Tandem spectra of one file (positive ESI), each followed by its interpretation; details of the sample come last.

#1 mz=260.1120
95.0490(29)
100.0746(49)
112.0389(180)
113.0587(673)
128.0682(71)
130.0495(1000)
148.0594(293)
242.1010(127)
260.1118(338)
Ion C11H18NO6+, likely [M+H]+ of C11H17NO6; structure open. Retention time: 38 s.
Peak formulas, by exact mass: 100.0746 C5H10NO+; 112.0389 C5H6NO2+; 113.0587 C6H9O2+; 130.0495 C5H8NO3+; 148.0594 C5H10NO4+; 242.1010 C11H16NO5+ loss of H2O; 260.1118 C11H18NO6+ (precursor)

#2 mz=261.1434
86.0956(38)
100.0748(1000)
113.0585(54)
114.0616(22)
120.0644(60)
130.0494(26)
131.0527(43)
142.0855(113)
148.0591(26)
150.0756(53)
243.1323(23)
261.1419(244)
Ion C11H21N2O5+, likely [M+H]+ of C11H20N2O5; structure open. Retention time: 39 s.
Structure candidates for C11H20N2O5 [M+H]+, most likely first: CC(=O)NCCCCC(=O)NC(C(=O)O)C(C)O (in silico) (0.21); not listed (0.79)
Peak formulas, by exact mass: 100.0748 C5H10NO+; 113.0585 C6H9O2+; 120.0644 C4H10NO3+; 142.0855 C7H12NO2+; 150.0756 C5H12NO4+; 261.1419 C11H21N2O5+ (precursor)

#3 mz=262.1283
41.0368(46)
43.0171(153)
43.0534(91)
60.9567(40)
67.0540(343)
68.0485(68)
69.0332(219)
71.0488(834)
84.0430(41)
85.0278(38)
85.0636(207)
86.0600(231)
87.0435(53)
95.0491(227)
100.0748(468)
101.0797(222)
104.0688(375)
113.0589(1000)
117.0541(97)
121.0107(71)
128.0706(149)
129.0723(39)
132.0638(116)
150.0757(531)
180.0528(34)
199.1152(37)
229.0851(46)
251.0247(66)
Ion C11H20NO6+, likely [M+H]+ of C11H19NO6; structure open. Retention time: 40 s.
Structure candidates for C11H19NO6 [M+H]+, most likely first: CC(=CC(=O)N(O)CCCC(O)C(=O)O)CCO (in silico) (0.16); not listed (0.84)
Peak formulas, by exact mass: 41.0368 C3H5+; 43.0171 C2H3O+; 43.0534 C3H7+; 67.0540 C5H7+; 68.0485 C4H6N+; 69.0332 C4H5O+; 71.0488 C4H7O+; 84.0430 C4H6NO+; 85.0636 C5H9O+; 86.0600 C4H8NO+; 87.0435 C4H7O2+; 95.0491 C6H7O+; 100.0748 C5H10NO+; 104.0688 C4H10NO2+; 113.0589 C6H9O2+; 117.0541 C5H9O3+; 128.0706 C6H10NO2+; 132.0638 C5H10NO3+; 150.0757 C5H12NO4+

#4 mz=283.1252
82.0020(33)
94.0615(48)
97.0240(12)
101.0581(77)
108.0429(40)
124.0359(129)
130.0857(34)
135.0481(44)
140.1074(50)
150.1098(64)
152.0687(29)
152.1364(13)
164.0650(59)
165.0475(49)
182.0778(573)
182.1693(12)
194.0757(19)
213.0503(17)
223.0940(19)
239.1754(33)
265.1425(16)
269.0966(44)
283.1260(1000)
Ion C11H20N2NaO5+, likely [M+Na]+ of C11H20N2O5; structure open. This ion alone may not settle the call. Retention time: 40 s.
Peak formulas, by exact mass: 94.0615 C4H9NNa+; 101.0581 C5H9O2+; 124.0359 C4H7NNaO2+; 130.0857 C6H12NO2+; 140.1074 C8H14NO+; 182.0778 C7H13NNaO3+; 283.1260 C11H20N2NaO5+ (precursor)

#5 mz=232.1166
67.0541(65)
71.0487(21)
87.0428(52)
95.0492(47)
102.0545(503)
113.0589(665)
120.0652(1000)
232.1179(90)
Ion C10H18NO5+, likely [M+H]+ of C10H17NO5; structure open. Retention time: 47 s.
Structure candidates for C10H17NO5 [M+H]+, most likely first: CC(=CC(=O)N(O)CCCC(=O)O)CCO (in silico) (0.21); not listed (0.79)
Peak formulas, by exact mass: 67.0541 C5H7+; 87.0428 C4H7O2+; 95.0492 C6H7O+; 102.0545 C4H8NO2+; 113.0589 C6H9O2+; 120.0652 C4H10NO3+; 232.1179 C10H18NO5+ (precursor)

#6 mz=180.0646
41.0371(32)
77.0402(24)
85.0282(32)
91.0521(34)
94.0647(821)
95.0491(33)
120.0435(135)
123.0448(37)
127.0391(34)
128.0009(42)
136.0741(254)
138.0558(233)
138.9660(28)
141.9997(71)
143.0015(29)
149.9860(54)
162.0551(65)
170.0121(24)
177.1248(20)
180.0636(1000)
Tentative: 4-Acetamidobenzoic acid (C9H9NO3, [M+H]+), CC(=O)Nc1ccc(C(=O)O)cc1, or a close isomer. Compound class: Benzenoids / Benzene and substituted derivatives. Retention time: 59 s.
Peak formulas, by exact mass: 77.0402 C6H5+; 94.0647 C6H8N+ loss of C3H2O3; 120.0435 C7H6NO+ loss of C2H4O2; 136.0741 C8H10NO+ loss of CO2; 138.0558 C7H8NO2+ loss of C2H2O; 162.0551 C9H8NO2+ loss of H2O; 180.0636 C9H10NO3+ (precursor)

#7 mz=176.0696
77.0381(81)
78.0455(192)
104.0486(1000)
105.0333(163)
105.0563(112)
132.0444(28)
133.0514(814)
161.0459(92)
Ion C10H10NO2+, likely [M+H]+ of C10H9NO2; structure open. Retention time: 60 s.
Peak formulas, by exact mass: 77.0381 C6H5+ loss of C4H5NO2; 104.0486 C7H6N+ loss of C3H4O2; 105.0333 C7H5O+ loss of C3H5NO

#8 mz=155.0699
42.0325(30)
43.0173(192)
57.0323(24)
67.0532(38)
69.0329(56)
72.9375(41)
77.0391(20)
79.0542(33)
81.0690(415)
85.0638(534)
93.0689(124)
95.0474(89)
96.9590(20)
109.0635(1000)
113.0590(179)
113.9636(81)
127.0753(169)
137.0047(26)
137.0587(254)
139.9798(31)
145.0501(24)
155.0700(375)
The ion is C8H11O3+. Retention time: 62 s.
Peak formulas, by exact mass: 43.0173 C2H3O+; 69.0329 C4H5O+ loss of C4H6O2; 81.0690 C6H9+ loss of C2H2O3; 85.0638 C5H9O+ loss of C3H2O2; 93.0689 C7H9+ loss of CH2O3; 95.0474 C6H7O+ loss of C2H4O2; 109.0635 C7H9O+ loss of CH2O2; 113.0590 C6H9O2+ loss of C2H2O; 127.0753 C7H11O2+ loss of CO; 137.0587 C8H9O2+ loss of H2O; 155.0700 C8H11O3+ (precursor)

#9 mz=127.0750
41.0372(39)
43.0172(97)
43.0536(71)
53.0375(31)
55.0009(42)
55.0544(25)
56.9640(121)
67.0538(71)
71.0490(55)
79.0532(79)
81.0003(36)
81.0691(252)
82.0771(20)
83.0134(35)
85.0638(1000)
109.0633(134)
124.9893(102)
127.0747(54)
Ion C7H11O2+, likely [M+H]+ of C7H10O2; structure open. Retention time: 63 s.
Peak formulas, by exact mass: 43.0172 C2H3O+ loss of C5H8O; 43.0536 C3H7+ loss of C4H4O2; 67.0538 C5H7+ loss of C2H4O2; 71.0490 C4H7O+ loss of C3H4O; 79.0532 C6H7+ loss of CH4O2; 81.0691 C6H9+ loss of CH2O2; 85.0638 C5H9O+ loss of C2H2O; 109.0633 C7H9O+ loss of H2O; 127.0747 C7H11O2+ (precursor)

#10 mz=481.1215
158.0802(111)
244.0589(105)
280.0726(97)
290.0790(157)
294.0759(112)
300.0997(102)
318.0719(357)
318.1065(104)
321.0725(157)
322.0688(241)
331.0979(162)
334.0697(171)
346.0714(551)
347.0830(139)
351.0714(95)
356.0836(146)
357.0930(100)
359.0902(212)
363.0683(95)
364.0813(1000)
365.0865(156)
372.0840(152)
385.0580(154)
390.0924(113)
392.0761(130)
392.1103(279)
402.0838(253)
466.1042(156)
Not annotated. Retention time: 74 s.

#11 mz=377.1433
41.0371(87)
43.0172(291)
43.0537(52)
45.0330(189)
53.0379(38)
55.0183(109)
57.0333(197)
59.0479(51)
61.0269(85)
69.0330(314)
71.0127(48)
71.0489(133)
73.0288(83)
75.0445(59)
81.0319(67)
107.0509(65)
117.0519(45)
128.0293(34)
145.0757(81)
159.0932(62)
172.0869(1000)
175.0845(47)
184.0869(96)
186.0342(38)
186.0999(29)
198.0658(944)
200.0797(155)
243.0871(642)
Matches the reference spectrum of Riboflavin. Formula C17H20N4O6, ion [M+H]+, structure Cc1cc2nc3c(O)nc(=O)nc-3n(CC(O)C(O)C(O)CO)c2cc1C. Belongs to Organoheterocyclic compounds / Pteridines and derivatives. Retention time: 82 s.
Peak formulas, by exact mass: 41.0371 C3H5+; 43.0172 C2H3O+; 43.0537 C3H7+; 45.0330 C2H5O+; 53.0379 C4H5+; 55.0183 C3H3O+; 57.0333 C3H5O+; 59.0479 C3H7O+; 69.0330 C4H5O+; 71.0127 C3H3O2+; 71.0489 C4H7O+; 73.0288 C3H5O2+; 75.0445 C3H7O2+; 145.0757 C9H9N2+; 172.0869 C10H10N3+; 184.0869 C11H10N3+; 198.0658 C11H8N3O+; 200.0797 C11H10N3O+

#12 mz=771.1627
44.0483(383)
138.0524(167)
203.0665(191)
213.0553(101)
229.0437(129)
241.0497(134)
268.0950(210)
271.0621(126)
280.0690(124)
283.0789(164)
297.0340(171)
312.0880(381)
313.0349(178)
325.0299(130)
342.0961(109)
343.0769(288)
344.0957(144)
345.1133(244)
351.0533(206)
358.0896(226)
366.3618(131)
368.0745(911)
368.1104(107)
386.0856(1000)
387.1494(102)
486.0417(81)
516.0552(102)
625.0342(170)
Unassigned. Retention time: 88 s.

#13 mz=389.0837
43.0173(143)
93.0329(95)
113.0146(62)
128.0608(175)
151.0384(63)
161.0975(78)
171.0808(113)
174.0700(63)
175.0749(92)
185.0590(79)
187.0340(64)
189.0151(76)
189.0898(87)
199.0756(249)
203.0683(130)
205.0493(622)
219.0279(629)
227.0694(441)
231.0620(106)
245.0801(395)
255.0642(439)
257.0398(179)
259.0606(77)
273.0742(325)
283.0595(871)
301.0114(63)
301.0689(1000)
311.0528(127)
Ion C19H17O9+, likely [M+H]+ of C19H16O9; structure open. Retention time: 90 s.
Peak formulas, by exact mass: 43.0173 C2H3O+; 93.0329 C6H5O+; 151.0384 C8H7O3+; 161.0975 C11H13O+; 171.0808 C12H11O+; 175.0749 C11H11O2+; 185.0590 C12H9O2+; 189.0898 C12H13O2+; 199.0756 C13H11O2+; 203.0683 C12H11O3+; 205.0493 C11H9O4+; 219.0279 C11H7O5+; 227.0694 C14H11O3+; 231.0620 C13H11O4+; 245.0801 C14H13O4+; 255.0642 C15H11O4+; 259.0606 C14H11O5+; 273.0742 C15H13O5+; 283.0595 C16H11O5+; 301.0689 C16H13O6+ loss of C3H4O3; 311.0528 C17H11O6+ loss of C2H6O3

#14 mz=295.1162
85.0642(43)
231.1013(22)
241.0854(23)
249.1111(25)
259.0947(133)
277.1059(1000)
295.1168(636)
Ion C15H19O6+, likely [M+H]+ of C15H18O6; structure open. Retention time: 91 s.
Peak formulas, by exact mass: 85.0642 C5H9O+; 259.0947 C15H15O4+ loss of 2 H2O; 277.1059 C15H17O5+ loss of H2O; 295.1168 C15H19O6+ (precursor)

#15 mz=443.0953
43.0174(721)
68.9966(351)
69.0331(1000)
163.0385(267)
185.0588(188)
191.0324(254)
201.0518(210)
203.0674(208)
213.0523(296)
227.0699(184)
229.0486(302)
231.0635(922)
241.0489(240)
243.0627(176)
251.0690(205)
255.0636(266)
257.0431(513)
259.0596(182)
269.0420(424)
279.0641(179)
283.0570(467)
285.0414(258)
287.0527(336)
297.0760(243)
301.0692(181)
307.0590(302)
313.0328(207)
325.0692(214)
Ion C22H19O10+, likely [M+H]+ of C22H18O10; structure open. Retention time: 96 s.
Peak formulas, by exact mass: 43.0174 C2H3O+; 68.9966 C3HO2+; 69.0331 C4H5O+; 163.0385 C9H7O3+; 185.0588 C12H9O2+; 191.0324 C10H7O4+; 201.0518 C12H9O3+; 203.0674 C12H11O3+; 213.0523 C13H9O3+; 227.0699 C14H11O3+; 229.0486 C13H9O4+; 231.0635 C13H11O4+; 241.0489 C14H9O4+; 243.0627 C14H11O4+; 251.0690 C16H11O3+; 255.0636 C15H11O4+; 257.0431 C14H9O5+; 259.0596 C14H11O5+; 269.0420 C15H9O5+; 279.0641 C17H11O4+; 283.0570 C16H11O5+; 285.0414 C15H9O6+; 287.0527 C15H11O6+; 297.0760 C17H13O5+; 301.0692 C16H13O6+; 307.0590 C18H11O5+; 313.0328 C16H9O7+; 325.0692 C18H13O6+

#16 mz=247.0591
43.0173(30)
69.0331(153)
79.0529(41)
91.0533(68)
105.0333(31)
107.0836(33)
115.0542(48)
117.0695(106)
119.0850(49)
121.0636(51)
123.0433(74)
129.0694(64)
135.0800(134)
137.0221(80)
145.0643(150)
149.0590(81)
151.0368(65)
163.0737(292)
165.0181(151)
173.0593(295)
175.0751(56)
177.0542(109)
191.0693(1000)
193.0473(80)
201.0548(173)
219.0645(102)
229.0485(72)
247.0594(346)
Ion C13H11O5+, likely [M+H]+ of C13H10O5; structure open. Retention time: 96 s.
Peak formulas, by exact mass: 69.0331 C4H5O+; 79.0529 C6H7+; 91.0533 C7H7+; 115.0542 C9H7+; 117.0695 C9H9+; 123.0433 C7H7O2+; 129.0694 C10H9+; 137.0221 C7H5O3+; 145.0643 C10H9O+; 149.0590 C9H9O2+ loss of C4H2O3; 151.0368 C8H7O3+ loss of C5H4O2; 163.0737 C10H11O2+ loss of C3O3; 165.0181 C8H5O4+ loss of C5H6O; 173.0593 C11H9O2+ loss of C2H2O3; 175.0751 C11H11O2+ loss of C2O3; 177.0542 C10H9O3+ loss of C3H2O2; 191.0693 C11H11O3+ loss of C2O2; 193.0473 C10H9O4+ loss of C3H2O; 201.0548 C12H9O3+ loss of CH2O2; 219.0645 C12H11O4+ loss of CO; 229.0485 C13H9O4+ loss of H2O; 247.0594 C13H11O5+ (precursor)

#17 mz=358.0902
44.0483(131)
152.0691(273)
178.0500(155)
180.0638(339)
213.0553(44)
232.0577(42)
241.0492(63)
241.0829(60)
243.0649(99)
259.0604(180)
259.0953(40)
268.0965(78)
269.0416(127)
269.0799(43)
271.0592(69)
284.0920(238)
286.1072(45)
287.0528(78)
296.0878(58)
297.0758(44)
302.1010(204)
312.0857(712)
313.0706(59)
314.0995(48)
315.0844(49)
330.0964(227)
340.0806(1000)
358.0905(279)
Ion C18H16NO7+, likely [M+H]+ of C18H15NO7; structure open. Retention time: 100 s.
Peak formulas, by exact mass: 44.0483 C2H6N+; 152.0691 C8H10NO2+; 178.0500 C9H8NO3+; 180.0638 C9H10NO3+; 213.0553 C13H9O3+; 241.0492 C14H9O4+; 241.0829 C15H13O3+; 243.0649 C14H11O4+; 259.0604 C14H11O5+ loss of C4H5NO2; 259.0953 C15H15O4+ loss of C3HNO3; 268.0965 C16H14NO3+ loss of C2H2O4; 269.0416 C15H9O5+ loss of C3H7NO2; 269.0799 C16H13O4+ loss of C2H3NO3; 271.0592 C15H11O5+ loss of C3H5NO2; 284.0920 C16H14NO4+ loss of C2H2O3; 286.1072 C16H16NO4+ loss of C2O3; 287.0528 C15H11O6+ loss of C3H5NO; 297.0758 C17H13O5+ loss of CH3NO2; 302.1010 C16H16NO5+ loss of C2O2; 312.0857 C17H14NO5+ loss of CH2O2; 313.0706 C17H13O6+ loss of CH3NO; 314.0995 C17H16NO5+ loss of CO2; 315.0844 C17H15O6+ loss of HNCO; 330.0964 C17H16NO6+ loss of CO; 340.0806 C18H14NO6+ loss of H2O; 358.0905 C18H16NO7+ (precursor)

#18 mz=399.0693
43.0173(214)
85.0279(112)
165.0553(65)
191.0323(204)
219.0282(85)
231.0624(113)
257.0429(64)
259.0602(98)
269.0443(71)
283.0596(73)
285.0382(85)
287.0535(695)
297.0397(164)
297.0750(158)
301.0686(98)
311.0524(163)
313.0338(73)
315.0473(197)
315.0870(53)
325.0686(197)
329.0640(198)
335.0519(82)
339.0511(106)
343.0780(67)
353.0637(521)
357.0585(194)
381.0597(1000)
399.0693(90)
Ion C20H15O9+, likely [M+H]+ of C20H14O9; structure open. Retention time: 106 s.
Peak formulas, by exact mass: 43.0173 C2H3O+; 85.0279 C4H5O2+; 165.0553 C9H9O3+; 191.0323 C10H7O4+; 219.0282 C11H7O5+; 231.0624 C13H11O4+; 257.0429 C14H9O5+; 259.0602 C14H11O5+; 269.0443 C15H9O5+; 283.0596 C16H11O5+; 285.0382 C15H9O6+; 287.0535 C15H11O6+; 297.0397 C16H9O6+; 297.0750 C17H13O5+; 301.0686 C16H13O6+ loss of C4H2O3; 311.0524 C17H11O6+ loss of C3H4O3; 313.0338 C16H9O7+ loss of C4H6O2; 315.0473 C16H11O7+ loss of C4H4O2; 315.0870 C17H15O6+ loss of C3O3; 325.0686 C18H13O6+ loss of C2H2O3; 329.0640 C17H13O7+ loss of C3H2O2; 335.0519 C19H11O6+ loss of CH2O2 + H2O; 339.0511 C18H11O7+ loss of C2H4O2; 343.0780 C18H15O7+ loss of C2O2; 353.0637 C19H13O7+ loss of CH2O2; 357.0585 C18H13O8+ loss of C2H2O; 381.0597 C20H13O8+ loss of H2O; 399.0693 C20H15O9+ (precursor)

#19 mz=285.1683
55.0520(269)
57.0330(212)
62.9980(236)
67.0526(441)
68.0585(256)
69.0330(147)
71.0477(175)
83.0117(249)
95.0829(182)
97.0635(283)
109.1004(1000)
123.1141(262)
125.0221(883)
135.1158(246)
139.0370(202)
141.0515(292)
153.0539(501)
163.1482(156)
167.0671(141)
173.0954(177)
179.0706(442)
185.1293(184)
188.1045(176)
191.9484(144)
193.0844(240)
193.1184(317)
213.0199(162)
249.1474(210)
The ion is C15H25O5+. Retention time: 112 s.
Peak formulas, by exact mass: 57.0330 C3H5O+; 67.0526 C5H7+; 69.0330 C4H5O+; 71.0477 C4H7O+; 83.0117 C4H3O2+; 97.0635 C6H9O+; 109.1004 C8H13+; 125.0221 C6H5O3+; 135.1158 C10H15+; 139.0370 C7H7O3+; 153.0539 C8H9O3+; 163.1482 C12H19+; 173.0954 C12H13O+; 249.1474 C15H21O3+ loss of 2 H2O

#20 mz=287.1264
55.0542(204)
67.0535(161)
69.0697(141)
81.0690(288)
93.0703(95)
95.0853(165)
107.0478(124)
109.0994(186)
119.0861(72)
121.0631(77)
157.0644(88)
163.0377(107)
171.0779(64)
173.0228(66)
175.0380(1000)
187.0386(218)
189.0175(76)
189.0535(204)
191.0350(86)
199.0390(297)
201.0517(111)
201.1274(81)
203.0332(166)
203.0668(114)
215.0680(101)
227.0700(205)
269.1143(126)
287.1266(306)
The ion is C17H19O4+. Retention time: 124 s.
Peak formulas, by exact mass: 55.0542 C4H7+; 67.0535 C5H7+; 69.0697 C5H9+; 81.0690 C6H9+; 93.0703 C7H9+; 95.0853 C7H11+; 107.0478 C7H7O+; 109.0994 C8H13+; 119.0861 C9H11+; 121.0631 C8H9O+; 157.0644 C11H9O+; 163.0377 C9H7O3+; 175.0380 C10H7O3+; 187.0386 C11H7O3+; 189.0535 C11H9O3+ loss of C6H10O; 191.0350 C10H7O4+ loss of C7H12; 199.0390 C12H7O3+ loss of C5H12O; 201.0517 C12H9O3+ loss of C5H10O; 201.1274 C14H17O+ loss of C3H2O3; 203.0332 C11H7O4+ loss of C6H12; 215.0680 C13H11O3+ loss of C4H8O; 227.0700 C14H11O3+ loss of C3H8O; 269.1143 C17H17O3+ loss of H2O; 287.1266 C17H19O4+ (precursor)

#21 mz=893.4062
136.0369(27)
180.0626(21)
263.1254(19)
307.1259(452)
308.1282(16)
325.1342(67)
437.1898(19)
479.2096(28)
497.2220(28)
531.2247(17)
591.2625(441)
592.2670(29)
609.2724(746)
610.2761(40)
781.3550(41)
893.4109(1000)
Ion C39H62N6NaO16+, likely [M+Na]+ of C39H62N6O16; structure open. Retention time: 126 s.
Structure candidates for C39H62N6O16 [M+Na]+, most likely first: CC(=O)NC(CCCN(O)C(=O)C=C(C)CCOC(=O)C(CCCN(O)C(=O)C=C(C)CCOC(=O)C(CCCN(O)C(=O)C=C(C)CCO)NC(C)=O)NC(C)=O)C(=O)O (in silico) (0.22); not listed (0.78)

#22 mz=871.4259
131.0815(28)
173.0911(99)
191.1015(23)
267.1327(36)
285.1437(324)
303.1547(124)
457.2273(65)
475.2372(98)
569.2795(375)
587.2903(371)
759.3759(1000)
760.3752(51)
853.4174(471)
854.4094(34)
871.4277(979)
Ion C39H63N6O16+, likely [M+H]+ of C39H62N6O16; structure open. Retention time: 127 s.
Structure candidates for C39H62N6O16 [M+H]+, most likely first: CC(=O)NC(CCCN(O)C(=O)C=C(C)CCOC(=O)C(CCCN(O)C(=O)C=C(C)CCOC(=O)C(CCCN(O)C(=O)C=C(C)CCO)NC(C)=O)NC(C)=O)C(=O)O (in silico) (0.22); not listed (0.78)
Peak formulas, by exact mass: 173.0911 C7H13N2O3+; 853.4174 C39H61N6O15+ loss of H2O; 871.4277 C39H63N6O16+ (precursor)

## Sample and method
Organism: Penicillium atrosanguineum
Acquired on: 6545 Q-TOF LC/MS
Preparation in this study: Cultures grown 11 days at 25 C, extracted with methanol or diluted in acetonitrile, analysed by LC-MS on an Agilent 6545 Q-TOF.
Run details: medium: YES; extract: methanol 1:1; time: 11 days; genotype: wild type; strain: 34669
Study: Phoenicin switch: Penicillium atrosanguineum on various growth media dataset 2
